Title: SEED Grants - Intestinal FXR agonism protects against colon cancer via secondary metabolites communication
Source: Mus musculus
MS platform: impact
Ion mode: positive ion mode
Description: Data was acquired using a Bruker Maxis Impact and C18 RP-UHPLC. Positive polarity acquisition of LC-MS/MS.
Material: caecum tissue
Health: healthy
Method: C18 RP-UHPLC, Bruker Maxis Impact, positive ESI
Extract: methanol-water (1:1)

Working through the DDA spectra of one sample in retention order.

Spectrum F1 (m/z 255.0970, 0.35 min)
strong (>30%): 121.0396 [C6H5N2O+] 139.0503 [C6H7N2O2+]
medium (5-30%): 93.0461 122.0440 140.0528 255.0967 [C11H15N2O5+ precursor]
weak (<5%): 95.0608 [C5H7N2+] 137.0457
Result: The ion is C11H15N2O5+. Estimated probability 0.99.

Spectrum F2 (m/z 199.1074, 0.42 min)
strong (>30%): 94.0651 [C6H8N+] 108.0816 [C7H10N+ (loss of C2H5NO3)] 136.0756 [C8H10NO+ (loss of CH5NO2)]
medium (5-30%): 84.0516 84.0832 86.9536 91.0482 98.0970 [C6H12N+] 102.0912 [C5H12NO+ (loss of C4H3NO2)] 109.0267 126.0907 [C7H12NO+ (loss of C2H3NO2)] 135.0926 137.0811 154.0867 [C8H12NO2+ (loss of CH3NO)] 155.1157 160.0770
weak (<5%): 80.0542 92.0601 93.0277 95.0607 [C5H7N2+] 99.0431 [C5H7O2+] 100.0795 111.0663 112.1148 118.0620 128.0726 128.1079 137.0080 138.0554 [C7H8NO2+ (loss of C2H7NO)] 143.0697 [C7H11O3+ (loss of C2H4N2)] 153.1070 156.0648 [C7H10NO3+ (loss of C2H5N)] 159.0929 161.1044 168.0713 186.0917
Result: The ion is C9H15N2O3+. Estimated probability 0.99.

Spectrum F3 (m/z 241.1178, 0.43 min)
strong (>30%): 121.0401 [C6H5N2O+] 139.0497 [C6H7N2O2+]
medium (5-30%): 93.0463 95.0615 122.0424 140.0521 141.0414 169.0347 209.0915 [C10H13N2O3+ (loss of CH4O)] 210.0956 241.1173 [C11H17N2O4+ precursor]
weak (<5%): 127.0510 [C5H7N2O2+]
Result: Ion C11H17N2O4+, likely [M+H]+ of C11H16N2O4; structure open. Estimated probability 0.95.

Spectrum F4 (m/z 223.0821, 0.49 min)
strong (>30%): 110.0354 [C4H4N3O+] 136.0140 153.0407 [C5H5N4O2+ (loss of C4H6O)] 154.0239 [C5H4N3O3+ (loss of C4H7N)]
medium (5-30%): 111.0395 130.0645 132.0805 136.0504 [C6H6N3O+ (loss of C3H5NO2)] 137.0165 223.0833 [C9H11N4O3+ precursor]
weak (<5%): 105.0708 121.0388 [C6H5N2O+] 128.0440 155.0265
Result: Ion C9H11N4O3+, likely [M+H]+ of C9H10N4O3; structure open. Class: Imidazopyrimidines. Estimated probability 0.99.

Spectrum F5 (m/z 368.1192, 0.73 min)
strong (>30%): 146.0596 [C9H8NO+] 162.0767 188.0581 [C10H8N2O2+•] 252.0729 [C9H10N5O4+]
medium (5-30%): 105.0718 118.0667 129.0679 130.0648 [C9H8N+] 132.0804 [C9H10N+] 136.0620 [C5H6N5+] 144.0801 [C10H10N+] 146.0951 147.0670 [C7H7N4+] 148.0619 156.0791 163.0749 [C10H11O2+] 170.0645 183.0930 186.0869 [C7H12N3O3+] 192.0518 [C7H6N5O2+] 192.1009 [C11H14NO2+] 206.0649 [C7H12NO6+] 229.0942 [C10H15NO5+•] 230.1030 234.0630 [C11H10N2O4+•] 253.0764 258.1115 322.1671 349.1370
weak (<5%): 131.0462 155.1184 [C8H15N2O+] 160.0741 234.1125 240.0972 [C10H14N3O4+] 296.0896 332.1484
Result: Ion C14H18N5O7+, likely [M+H]+ of C14H17N5O7; structure open. Class: Purine nucleosides. Estimated probability 0.98.
Ranked candidates for C14H17N5O7 [M+H]+: 23% O=C(O)CC(Nc1ncnc2c1ncn2C1CC(O)C(CO)O1)C(=O)O (in silico) | 77% not listed

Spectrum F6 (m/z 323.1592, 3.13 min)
strong (>30%): 136.0760 [C8H10NO+] 164.0704 [C9H10NO2+]
medium (5-30%): 124.0762 [C7H10NO+] 137.0815 165.0731 182.0808 [C9H12NO3+]
weak (<5%): 96.0806 [C6H10N+] 106.0672 110.0684 138.0911 177.1039 321.1757
Result: The ion is C16H23N2O5+. Estimated probability 0.98.

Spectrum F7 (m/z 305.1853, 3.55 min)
strong (>30%): 146.0962 [C10H12N+] 192.1024 [C11H14NO2+]
medium (5-30%): 105.0711 120.0807 [C8H10N+] 144.0808 [C10H10N+] 147.0975 193.1044 229.1326 [C14H17N2O+ (loss of C3H8O2)] 257.1280 [C15H17N2O2+ (loss of C2H8O)]
weak (<5%): 103.0552 107.0511 164.1031 258.1291
Result: Ion C17H25N2O3+, likely [M+H]+ of C17H24N2O3; structure open. Class: Carboxylic acids and derivatives. Estimated probability 0.91.
Ranked candidates for C17H24N2O3 [M+H]+: 18% CC(NC(Cc1ccccc1)C(=O)O)C(=O)NC1CCCC1 (in silico) | 82% not listed

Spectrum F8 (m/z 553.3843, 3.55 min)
strong (>30%): 335.2376 499.3508 [C30H47N2O4+ (loss of 3 H2O)] 535.3722 [C30H51N2O6+ (loss of H2O)] 553.3844 [C30H53N2O7+ precursor]
medium (5-30%): 84.0835 129.1008 130.0860 [C6H12NO2+] 147.1133 [C6H15N2O2+] 173.1307 239.1386 [C12H19N2O3+] 307.2410 317.2224 [C19H29N2O2+] 336.2461 353.2454 481.3410 [C30H45N2O3+ (loss of H8O4)] 482.3483 [C27H48NO6+ (loss of C3H5NO)] 500.3589 [C27H50NO7+ (loss of C3H3N)] 517.3616 [C30H49N2O5+ (loss of 2 H2O)] 518.3616 536.3726
weak (<5%): 128.0711 [C6H10NO2+] 131.0890 145.0962 [C6H13N2O2+] 155.0827 159.0896 187.1096 199.1480 [C15H19+] 209.1322 [C16H17+] 227.1447 241.1549 [C12H21N2O3+] 253.1572 293.1830 318.2386 463.3296 [C30H43N2O2+ (loss of H10O5)] 501.3572 551.4077
Result: Ion C30H53N2O7+, likely [M+H]+ of C30H52N2O7; structure open. Estimated probability 0.97.
Ranked candidates for C30H52N2O7 [M+H]+: 10% CC(CCC(=O)NC(CCCCN)C(=O)O)C1CCC2C3C(O)C(O)C4CC(O)CCC4(C)C3CC(O)C12C (in silico) | 4% CC(CCC(=O)NC(CCCCN)C(=O)O)C1CCC2C3C(O)CC4CC(O)CC(O)C4(C)C3CC(O)C12C (in silico) | 86% not listed

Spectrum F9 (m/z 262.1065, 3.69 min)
strong (>30%): 91.0575 172.0743 173.0825 [C11H11NO+•] 216.1021 [C13H14NO2+ (loss of CH2O2)]
medium (5-30%): 105.0297 107.0870 112.0682 117.0697 [C9H9+] 128.0647 129.0669 130.0724 135.1288 138.0292 144.0829 147.0429 147.0883 147.1161 [C11H15+] 152.0510 154.0703 155.0783 156.0811 [C11H10N+] 156.1062 157.0961 158.0940 170.0959 [C12H12N+ (loss of C2H4O4)] 171.1057 174.0880 175.0951 177.0978 181.0639 [C13H9O+ (loss of CH7NO3)] 182.9843 188.1040 193.0711 198.0928 215.1226 244.1203
Result: The ion is C14H16NO4+. Estimated probability 0.93.

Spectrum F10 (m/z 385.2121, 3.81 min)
strong (>30%): 220.1336 [C13H18NO2+] 237.1605 [C13H21N2O2+]
medium (5-30%): 93.0704 [C7H9+] 119.0855 [C9H11+] 121.0650 [C8H9O+] 149.0603 [C9H9O2+] 150.0625 174.0557 [C10H8NO2+] 194.0879 201.1248 202.1288 221.1339 238.1598 [C17H20N+] 323.2005 385.2147 [C22H29N2O4+ precursor]
weak (<5%): 85.0263 96.0842 107.0483 [C7H7O+] 107.0911 136.0737 138.0947 171.0653 190.0871 197.1267 198.0695 199.1112 213.1064 223.1439 [C12H19N2O2+] 234.1260 248.1446 254.1382 [C13H20NO4+] 301.1251 318.1487 [C21H20NO2+ (loss of CH9NO2)] 367.1953 368.1988 383.2385
Result: The ion is C22H29N2O4+. Estimated probability 0.99.

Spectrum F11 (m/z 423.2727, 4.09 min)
strong (>30%): 157.0994 169.0862 [C9H13O3+] 229.1583 [C16H21O+] 269.1858 305.2251 [C23H29+] 323.2362 [C23H31O+] 351.2314 [C24H31O2+ (loss of H8O4)] 369.2425 [C24H33O3+ (loss of 3 H2O)] 387.2511 [C24H35O4+ (loss of 2 H2O)]
medium (5-30%): 133.1021 143.0836 145.1011 [C11H13+] 155.0887 159.1164 [C12H15+] 171.1165 [C13H15+] 185.1316 [C14H17+] 197.1306 199.1466 201.1651 209.1321 [C16H17+] 211.1477 [C16H19+] 215.1415 239.1406 243.1358 251.1755 253.1951 279.2154 [C14H31O5+] 291.2147 306.2338 [C23H30+•] 309.2189 333.2190 349.2233 352.2314 353.2426 367.2272 405.2645 [C24H37O5+ (loss of H2O)]
Result: The ion is C24H39O6+. Estimated probability 0.97.
Ranked candidates for C24H38O6 [M+H]+: 11% CC(CCC(=O)O)C1CCC2C3C(O)CC4CC(O)CCC4(C)C3C(=O)C(O)C12C | 3% CC(CCC(=O)O)C1CCC2C3C(=O)C(O)C4CC(O)CCC4(C)C3CC(O)C12C | 86% not listed

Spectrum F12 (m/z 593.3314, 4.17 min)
strong (>30%): 343.1638 [C19H23N2O4+] 344.1713 [C19H24N2O4+•] 345.1778 [C14H25N4O6+] 470.2642 [C26H36N3O5+]
medium (5-30%): 166.0845 346.1801 466.2325 [C26H32N3O5+] 467.2401 468.2493 [C26H34N3O5+] 469.2543 471.2695 481.2451 [C26H33N4O5+] 591.3165 593.3304 [C33H45N4O6+ precursor]
weak (<5%): 180.1013 303.1743 482.2464
Result: Ion C33H45N4O6+, likely [M+H]+ of C33H44N4O6; structure open. Class: Tetrapyrroles and derivatives. Estimated probability 0.97.
Ranked candidates for C33H44N4O6 [M+H]+: 49% Urobilinogen, CCC1=C(C)C(Cc2[nH]c(Cc3[nH]c(CC4NC(=O)C(C)=C4CC)c(C)c3CCC(=O)O)c(CCC(=O)O)c2C)NC1=O | 3% CCC1=C(C)C(Cc2[nH]c(Cc3[nH]c(CC4NC(=O)C(CC)=C4C)c(C)c3CCC(=O)O)c(CCC(=O)O)c2C)NC1=O | 3% CCC=C(C)C(Cc1[nH]c(C=C2N=C(CC3NC(=O)C(C)=C3CC)C(C)=C2CCC(=O)O)c(CCC(=O)O)c1C)NC=O | 45% not listed

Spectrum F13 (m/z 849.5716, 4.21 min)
strong (>30%): 353.2463 [C24H33O2+] 371.2574 [C24H35O3+] 372.2617 389.2671 [C24H37O4+]
medium (5-30%): 167.1050 169.0866 [C9H13O3+] 173.1341 179.1067 [C11H15O2+] 193.1233 199.1441 255.2123 271.2047 [C19H27O+] 311.2386 329.2469 [C22H33O2+] 330.2527 335.2377 [C24H31O+] 351.2316 [C24H31O2+] 354.2489 369.2398 387.2477 388.2625 390.2695 407.2776 [C24H39O5+] 408.2759 423.2760 447.2729 [C26H39O6+]
weak (<5%): 133.0977 173.0901 177.1283 201.1590 211.1507 269.1892 [C19H25O+] 283.2419 [C21H31+] 301.2549 317.2203 355.2610
Result: The ion is C48H81O12+. Estimated probability 0.99.

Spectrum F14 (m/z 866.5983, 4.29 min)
strong (>30%): 353.2468 [C24H33O2+] 371.2564 [C24H35O3+] 389.2688 [C24H37O4+] 445.2543
medium (5-30%): 157.0967 351.2321 [C24H31O2+] 354.2517 369.2385 372.2606 387.2544 [C27H33NO+•] 388.2505 390.2706 405.2613 407.2789 [C24H39O5+] 440.2110 [C18H34NO11+] 440.3105 442.3118 [C31H40NO+] 443.2412 [C26H35O6+] 446.2692 [C29H36NO3+] 447.2713
weak (<5%): 136.0746 [C8H10NO+] 169.0860 173.1336 215.1405 217.1569 244.0935 335.2340 336.2371 [C16H34NO6+] 373.2712 391.2685 408.2755 423.2679 441.2138 443.3246 463.2669 465.2765
Result: The ion is C48H84NO12+. This ion alone may not settle the call. Estimated probability 0.93.

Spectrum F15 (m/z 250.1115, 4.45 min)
strong (>30%): 134.0459 [C5H4N5+] 182.0488 [C6H8N5S+ (loss of C5H8)]
medium (5-30%): 165.0228 [C6H5N4S+ (loss of C5H11N)] 167.0257 183.0513 184.0456 194.0500 [C7H8N5S+ (loss of C4H8)]
weak (<5%): 107.0372 135.0482 149.9983 152.0575 250.1127 [C11H16N5S+ precursor]
Result: Ion C11H16N5S+, likely [M+H]+ of C11H15N5S; structure open. Class: Imidazopyrimidines. Estimated probability 0.98.
Ranked candidates for C11H15N5S [M+H]+: 34% N-(3-methylbut-2-enyl)-2-methylsulfanyl-7H-purin-6-amine, CSc1nc(NCC=C(C)C)c2[nH]cnc2n1 | 66% not listed

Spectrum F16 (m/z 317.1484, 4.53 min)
strong (>30%): 229.1335 [C14H17N2O+ (loss of C3H4O3)] 257.1281 [C15H17N2O2+ (loss of C2H4O2)]
medium (5-30%): 110.0589 134.0613 169.0886 186.1252 188.1055 199.0916 200.0949 201.1385 [C13H17N2+] 202.1267 214.1071 [C10H16NO4+] 230.1342 255.1068 258.1313 271.1425 289.1550 [C16H21N2O3+ (loss of CO)]
weak (<5%): 91.0617 130.9997 136.0750 145.0745 149.0591 152.0727 158.1012 184.1125 212.1112 216.1248 227.0832 228.1226 240.1225 242.1063 255.1578 260.1199 261.1653
Result: Ion C17H21N2O4+, likely [M+H]+ of C17H20N2O4; structure open. Estimated probability 0.93.

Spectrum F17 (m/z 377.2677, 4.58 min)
strong (>30%): 121.1011 [C9H13+] 133.0998 159.1176 [C12H15+] 161.1314 [C12H17+] 173.1329 [C13H17+] 199.1483 [C15H19+] 341.2472 [C23H33O2+ (loss of 2 H2O)]
medium (5-30%): 105.0693 [C8H9+] 107.0850 [C8H11+] 119.0842 131.0875 135.1164 [C10H15+] 143.0838 145.1026 147.1172 [C11H15+] 151.1120 [C10H15O+] 157.1002 [C12H13+] 163.1118 [C11H15O+] 181.1201 185.1300 187.1472 [C14H19+] 200.1520 213.1641 [C16H21+] 221.1538 [C14H21O2+] 225.1614 227.1734 241.1602 249.1606 279.2091 281.2256 [C21H29+ (loss of C2H8O4)] 299.2312 305.2273 [C23H29+ (loss of H8O4)] 323.2393 324.2423 342.2498 359.2595
Result: The ion is C23H37O4+. This ion alone may not settle the call. Estimated probability 0.98.

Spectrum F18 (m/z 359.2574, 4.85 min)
strong (>30%): 159.1173 [C12H15+] 171.1167 [C13H15+] 199.1478 [C15H19+] 213.1632 [C16H21+] 281.2261 [C21H29+ (loss of C2H6O3)] 341.2471 [C23H33O2+ (loss of H2O)]
medium (5-30%): 95.0871 107.0855 [C8H11+] 109.1009 [C8H13+] 119.0857 [C9H11+] 133.1014 [C10H13+] 143.0860 [C11H11+] 145.1023 147.1174 [C11H15+] 157.1001 [C12H13+] 161.1326 [C12H17+] 169.1022 173.1318 [C13H17+] 185.1310 187.1476 [C14H19+] 193.1223 [C12H17O2+] 197.1316 [C15H17+] 200.1509 211.1470 [C16H19+] 213.1287 227.1780 231.1366 233.1525 [C15H21O2+] 239.1780 247.1684 [C16H23O2+] 254.2008 259.1678 279.2104 [C21H27+ (loss of C2H8O3)] 305.2261 [C23H29+ (loss of 3 H2O)] 323.2367 [C23H31O+ (loss of 2 H2O)] 342.2510
Result: The ion is C23H35O3+. Class: Steroids and steroid derivatives. Estimated probability 1.00.
